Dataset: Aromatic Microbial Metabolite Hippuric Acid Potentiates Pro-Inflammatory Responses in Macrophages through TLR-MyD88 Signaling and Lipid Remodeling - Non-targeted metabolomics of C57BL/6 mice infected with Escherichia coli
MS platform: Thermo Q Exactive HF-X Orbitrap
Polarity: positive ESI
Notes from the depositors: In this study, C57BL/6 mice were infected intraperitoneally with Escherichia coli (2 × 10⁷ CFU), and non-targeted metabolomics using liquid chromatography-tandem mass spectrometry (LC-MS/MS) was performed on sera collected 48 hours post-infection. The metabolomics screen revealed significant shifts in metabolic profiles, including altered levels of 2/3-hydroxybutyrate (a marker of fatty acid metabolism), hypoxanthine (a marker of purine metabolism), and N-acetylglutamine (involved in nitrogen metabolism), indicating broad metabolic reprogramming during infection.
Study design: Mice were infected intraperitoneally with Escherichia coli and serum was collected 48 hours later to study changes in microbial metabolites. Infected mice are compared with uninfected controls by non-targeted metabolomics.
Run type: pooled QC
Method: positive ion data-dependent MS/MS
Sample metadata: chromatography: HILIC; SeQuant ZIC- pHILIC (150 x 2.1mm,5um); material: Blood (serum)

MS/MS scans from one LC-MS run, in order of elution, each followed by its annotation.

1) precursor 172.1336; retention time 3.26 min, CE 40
155.1068/19 = C9H15O2+;155.0910/5;155.0705/7;154.0869/15;130.0863/9;126.1111/57;126.0920/26;126.0746/10;125.1075/10;119.0857/6 = C9H11+;112.0758/8;111.0444/7;109.1015/100 = C8H13+;95.0856/10 = C7H11+;91.0543/5 = C7H7+;85.0650/6 = C5H9O+;84.0808/7;83.0855/6 = C6H11+;83.0491/9 = C5H7O+;82.0652/8;81.0700/10 = C6H9+;76.0397/13;69.0701/18 = C5H9+;67.0545/68 = C5H7+;59.0493/5 = C3H7O+;58.0654/6;57.0701/11 = C4H9+;55.0546/8 = C4H7+
Annotation: Ion formula C9H18NO2+; adduct and structure open.

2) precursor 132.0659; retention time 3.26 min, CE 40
88.0756/100 = C4H10NO+;70.0653/47 = C4H8N+
Annotation: C5H10NO3+; most likely C5H9NO3 as [M+H]+. No structure assigned.

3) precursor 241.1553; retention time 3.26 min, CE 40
241.1560/92 = C12H21N2O3+ (precursor);206.1699/5;196.0644/15;195.1407/7;172.0968/5 = C8H14NO3+;171.1132/100 = C8H15N2O2+;168.0560/4;126.0916/13 = C7H12NO+;125.1077/82 = C7H13N2+;98.0602/4;93.0703/4 = C7H9+;71.0495/7 = C4H7O+;57.0701/4
Annotation: Ion formula C12H21N2O3+; adduct and structure open. Class: Carboxylic acids and derivatives.

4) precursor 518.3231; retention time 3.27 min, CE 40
518.3237/62 = C24H50NNaO7P+ (precursor);500.3140/4;467.7924/1;459.3219/2;459.2486/46 = C21H41NaO7P+;313.2749/9 = C19H37O3+;239.2354/1;184.0741/32;146.9822/15 = C2H5NaO4P+;125.0005/7;104.1073/100 = C5H14NO+;103.9419/1;95.9628/1;95.0858/1 = C7H11+;86.0967/29 = C5H12N+;85.1013/2;71.0857/3 = C5H11+;71.0731/4;60.0812/4 = C3H10N+;57.0702/4 = C4H9+
Annotation: LPC 16:0, C24H50NO7P, [M+Na]+ (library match). (lysophosphatidylcholine)

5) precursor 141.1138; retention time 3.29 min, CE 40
141.1138/100 = C6H13N4+ (precursor);112.0873/99 = C5H10N3+;98.0968/15;98.0715/15 = C4H8N3+;96.0808/14;85.0761/50 = C4H9N2+;77.0447/8;71.0604/8 = C3H7N2+;70.0653/20 = C4H8N+;58.0654/13 = C3H8N+
Annotation: C6H13N4+; most likely C6H12N4 as [M+H]+. No structure assigned. Class: Diazinanes.
Possible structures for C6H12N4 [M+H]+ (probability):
- Methenamine, C1N2CN3CN1CN(C2)C3 (30%)
- 1,3,5,7-tetrazatricyclo[5.1.1.13,5]decane, C1N2CN1CN1CN(C1)C2 (7%)
- 1,2,3,4,5,6,7,8-octahydropyrazino[2,3-b]pyrazine, C1CNC2=C(N1)NCCN2 (6%)
- other (57%)

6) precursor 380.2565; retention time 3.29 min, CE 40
362.2434/3;264.2691/100;262.2526/4;247.2405/4;182.0940/2;124.0764/3;121.1009/2;113.0598/3;109.1013/2;107.0855/2 = C8H11+;96.0808/8 = C6H10N+;93.0698/7 = C7H9+;82.0654/27 = C5H8N+;81.0699/4 = C6H9+;81.0573/2;79.0542/7 = C6H7+;71.9276/2;69.0701/4;67.0544/4 = C5H7+
Annotation: SPBP 18:1;O2, C18H38NO5P, [M+H]+ (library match). Class: sphingoid base phosphate.

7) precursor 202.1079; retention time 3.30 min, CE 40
202.1089/8 = C9H16NO4+ (precursor);184.0977/2;146.1176/2;142.0868/2;124.0753/1;123.1171/5;102.0917/100 = C5H12NO+;98.0240/2;95.0857/1;88.0756/1;85.0651/11 = C5H9O+;84.0808/4;83.0857/1;81.0702/2;72.0443/1;62.0604/30 = C2H8NO+;58.0656/1;57.0704/3
Annotation: Ion formula C9H16NO4+; adduct and structure open.

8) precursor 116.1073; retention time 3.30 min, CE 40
116.1073/81 = C6H14NO+ (precursor);99.9170/6;99.0446/7;98.0967/100 = C6H12N+;98.0605/19;81.0699/13 = C6H9+;75.9572/7;74.9277/13;72.0811/38 = C4H10N+;71.0492/8 = C4H7O+;70.0654/45 = C4H8N+;56.0498/8 = C3H6N+;55.0547/9 = C4H7+;55.0184/8 = C3H3O+
Annotation: Ion formula C6H14NO+; adduct and structure open.

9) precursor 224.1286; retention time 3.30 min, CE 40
224.1286/100 = C12H18NO3+ (precursor);210.0121/2;196.1310/1;182.0818/20 = C9H12NO3+;178.0867/21 = C10H12NO2+;178.0596/2;178.0329/2;165.0551/46 = C9H9O3+;150.0272/6;149.0555/1;149.0243/2;147.0441/3 = C9H7O2+;143.9415/1;136.0761/73 = C8H10NO+;123.0444/8 = C7H7O2+;121.0653/19 = C8H9O+;120.0446/4 = C7H6NO+;119.0495/15 = C8H7O+;105.0451/2;103.0546/2;95.0493/4 = C6H7O+;93.0702/45 = C7H9+;91.0545/16 = C7H7+;79.0545/14 = C6H7+;77.0388/3;60.0810/4 = C3H10N+;58.0654/8 = C3H8N+;54.9694/1
Annotation: Ion formula C12H18NO3+; adduct and structure open.

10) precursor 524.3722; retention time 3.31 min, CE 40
524.3720/54 = C26H55NO7P+ (precursor);506.3606/8 = C26H53NO6P+;341.3057/1;184.0738/100 = C5H15NO4P+;166.0632/1;125.0001/20 = C2H6O4P+;104.1073/67 = C5H14NO+;98.9847/2;86.0967/31 = C5H12N+;71.0857/1;71.0732/3;60.0811/8 = C3H10N+;57.0703/2
Annotation: [M+H]+ of LPC 18:0, C26H54NO7P (rule-based lipid annotation).

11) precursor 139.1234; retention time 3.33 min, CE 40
139.1233/100 = C8H15N2+ (precursor);116.9197/1;111.0921/9 = C6H11N2+;110.0838/1;98.0967/7 = C6H12N+;70.0654/2 = C4H8N+
Annotation: Ion formula C8H15N2+; adduct and structure open.

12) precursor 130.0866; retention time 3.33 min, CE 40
130.0860/100 = C6H12NO2+ (precursor);124.9765/18;112.0762/31 = C6H10NO+;103.0548/22;86.0599/48 = C4H8NO+;84.0447/25 = C4H6NO+;74.0967/79 = C4H12N+;70.0651/21 = C4H8N+;57.0703/77 = C4H9+;52.9751/16
Annotation: Ion formula C6H12NO2+; adduct and structure open.

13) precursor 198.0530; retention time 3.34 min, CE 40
181.0265/100 = C5H10O5P+;180.1026/7;174.9726/5;152.1074/7;152.0709/4;140.0713/7;133.9652/11;115.9545/19;109.1018/3;95.0859/3;86.0602/4;83.0495/6 = C5H7O+;74.9278/8;71.0494/3;57.0762/2
Annotation: Ion formula C5H13NO5P+; adduct and structure open. Another ion of the same compound would help confirm this.

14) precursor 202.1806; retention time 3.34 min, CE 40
202.1806/100 = C11H24NO2+ (precursor);184.0979/1;146.1176/2 = C7H16NO2+;123.1172/3 = C9H15+;102.0917/49 = C5H12NO+;98.0236/2;88.8642/1;88.0761/1 = C4H10NO+;85.0650/5 = C5H9O+;84.0811/3 = C5H10N+ tetrahydropyridinium (piperidine type);81.0701/2 = C6H9+;67.0546/1 = C5H7+;62.0604/16 = C2H8NO+;58.0655/1 = C3H8N+;57.0701/2 = C4H9+
Annotation: [M+H]+ of 4-Hydroxy-1-(2-hydroxyethyl)-2,2,6,6-tetramethylpiperidine (C11H23NO2); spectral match. CC1(C)CC(O)CC(C)(C)N1CCO

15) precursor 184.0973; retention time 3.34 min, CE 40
184.0971/100 = C9H14NO3+ (precursor);166.0867/15 = C9H12NO2+;166.0501/3;156.1027/3;142.0866/11 = C7H12NO2+;139.1230/3;138.0915/3;131.0699/2;125.0001/23;124.0761/100 = C7H10NO+;114.0917/2;113.1076/9;113.0599/5 = C6H9O2+;102.0918/11 = C5H12NO+;98.9845/3;98.0967/8 = C6H12N+;96.0811/15 = C6H10N+;95.0494/26 = C6H7O+;86.0967/31 = C5H12N+;84.0806/2;81.0701/4;72.0810/8 = C4H10N+;71.0732/2;70.0654/3;69.0701/4;67.0545/10 = C5H7+;57.0703/2;55.0181/2
Annotation: Ion formula C9H14NO3+; adduct and structure open.

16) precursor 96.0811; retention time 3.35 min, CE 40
96.0811/100 = C6H10N+ (precursor);94.0655/2;81.0576/18;80.0497/3 = C5H6N+;79.0545/10 = C6H7+;68.0500/4 = C4H6N+
Annotation: Ion formula C6H10N+; adduct and structure open.

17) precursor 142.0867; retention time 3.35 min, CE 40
142.0866/100 = C7H12NO2+ (precursor);102.9971/6;96.0811/55 = C6H10N+;90.0382/6;86.0799/6;68.0498/22 = C4H6N+;60.9883/7
Annotation: Ion formula C7H12NO2+; adduct and structure open. Class: Carboxylic acids and derivatives. May be an in-source fragment.

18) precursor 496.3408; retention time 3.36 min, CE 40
496.3416/32 = C24H51NO7P+ (precursor);478.3282/5;313.2744/2;184.0739/100 = C5H15NO4P+;166.0631/2;125.0003/26 = C2H6O4P+;104.1073/63 = C5H14NO+;98.9840/3;86.0967/38 = C5H12N+;71.0857/1;71.0732/3;60.0811/10 = C3H10N+;57.0703/1
Annotation: lysophosphatidylcholine; LPC 16:0; C24H50NO7P; [M+H]+. Branching and the place of the chain on the backbone are not determined.

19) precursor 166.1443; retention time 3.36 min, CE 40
149.0244/6;124.1120/7;124.0862/10;124.0758/20;120.0811/29;107.0495/8;95.0604/10;93.0703/5;84.0810/39;78.0855/5;73.0650/100 = C4H9O+;59.0494/30 = C3H7O+
Annotation: Ion formula C7H20NO3+; adduct and structure open. Class: Organooxygen compounds.

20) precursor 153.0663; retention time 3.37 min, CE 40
153.0663/100 = C7H9N2O2+ (precursor);136.0397/61 = C7H6NO2+;126.0554/2;122.0239/1;110.0603/5 = C6H8NO+;108.0447/9 = C6H6NO+;93.0699/1;92.0498/9 = C6H6N+;80.0497/1
Annotation: [M+H]+ of C7H8N2O2: N1-Methyl-2-pyridone-5-carboxamide, Cn1cc(C(N)=O)ccc1=O. Class: Pyridines and derivatives.
Possible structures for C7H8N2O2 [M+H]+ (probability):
- N1-Methyl-2-pyridone-5-carboxamide, Cn1cc(C(N)=O)ccc1=O (94%)
- other (6%)

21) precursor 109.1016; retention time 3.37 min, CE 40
109.1017/94 = C8H13+ (precursor);81.0700/47 = C6H9+;78.9109/10;67.0546/100 = C5H7+;53.0789/10
Annotation: Ion formula C8H13+; adduct and structure open.
Possible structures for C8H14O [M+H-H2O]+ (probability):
- sulcatone, CC(=O)CCC=C(C)C (13%)
- other (87%)

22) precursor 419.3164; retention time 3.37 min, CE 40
304.2137/15;163.0162/7;149.0238/100 = C8H5O3+;85.1015/39 = C6H13+;71.0859/62 = C5H11+;57.0704/29 = C4H9+
Annotation: Ion formula C26H43O4+; adduct and structure open. Class: Benzene and substituted derivatives.
